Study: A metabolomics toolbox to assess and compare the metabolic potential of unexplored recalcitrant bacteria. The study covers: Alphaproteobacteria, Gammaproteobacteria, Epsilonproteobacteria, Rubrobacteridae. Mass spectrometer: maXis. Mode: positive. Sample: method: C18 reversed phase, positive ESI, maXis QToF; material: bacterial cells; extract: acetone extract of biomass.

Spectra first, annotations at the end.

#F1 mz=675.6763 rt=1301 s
673.9492=33
673.4451=49
339.3458=217
338.3422=999 [C22H44NO+]
322.3179=49
321.3155=218 [C22H41O+]
303.3051=85 [C22H39+]
135.1175=33
97.1012=61 [C7H13+]
95.0854=40
93.0698=35
83.0855=95 [C6H11+]
81.0694=34
69.0696=83 [C5H9+]
#F2 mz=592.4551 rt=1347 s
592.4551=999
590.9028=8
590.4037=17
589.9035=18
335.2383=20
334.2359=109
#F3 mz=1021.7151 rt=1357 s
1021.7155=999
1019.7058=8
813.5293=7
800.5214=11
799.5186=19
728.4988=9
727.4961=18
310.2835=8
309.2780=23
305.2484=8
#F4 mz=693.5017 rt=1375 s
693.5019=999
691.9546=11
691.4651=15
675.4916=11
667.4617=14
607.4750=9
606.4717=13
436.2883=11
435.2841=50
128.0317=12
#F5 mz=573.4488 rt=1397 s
573.4482=999 [C34H62NaO5+ (precursor)]
319.2245=22 [C18H32NaO3+]
311.2583=25
297.2423=18
#F6 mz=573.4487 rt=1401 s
573.4487=999 [C34H62NaO5+ (precursor)]
319.2233=23 [C18H32NaO3+]
311.2581=21
297.2422=22
#F7 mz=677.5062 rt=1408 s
677.5071=999 [C37H70N2NaO7+ (precursor)]
675.4928=9
660.4971=6
659.4951=14 [C37H68N2NaO6+ (H2O lost)]
591.4769=9
590.4746=24 [C34H65NNaO5+ (C3H5NO2 lost)]
572.4628=6 [C34H63NNaO4+]
436.2860=7
435.2834=25 [C22H40N2NaO5+]
309.2792=9 [C20H37O2+]
307.2635=5 [C20H35O2+]
128.0320=8 [C3H7NNaO3+]

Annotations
F1 (675.6763): Ion formula C44H87N2O2+; adduct and structure open. Likely class: Fatty Acyls.
F2 (592.4551): Not annotated.
F3 (1021.7151): Unassigned.
F4 (693.5017): Unassigned.
F5 (573.4488): Best ion formula, uncertain: C34H62NaO5+.
F6 (573.4487): Best ion formula, uncertain: C34H62NaO5+.
F7 (677.5062): C37H70N2NaO7+; most likely C37H70N2O7 as [M+Na]+. No structure assigned.
Candidates for C37H70N2O7 [M+Na]+, with the chance of each: CC(C)CCCCCCCCCCCC(=O)OC(CCCCCCCCCCCC(C)C)CC(=O)NCC(=O)NC(CO)C(=O)O 48% | NAGlySer 15:0/17:0, CCCCCCCCCCCCCCC(=O)OC(CCCCCCCC)CCCCCCCC(=O)NCC(=O)NC(CO)C(=O)O 11% | CCCC(C)CCCCCCCCCC(CC(=O)NCC(=O)NC(CO)C(=O)O)OC(=O)CCCCCCCCCCCC(C)C 6% | something else 35%
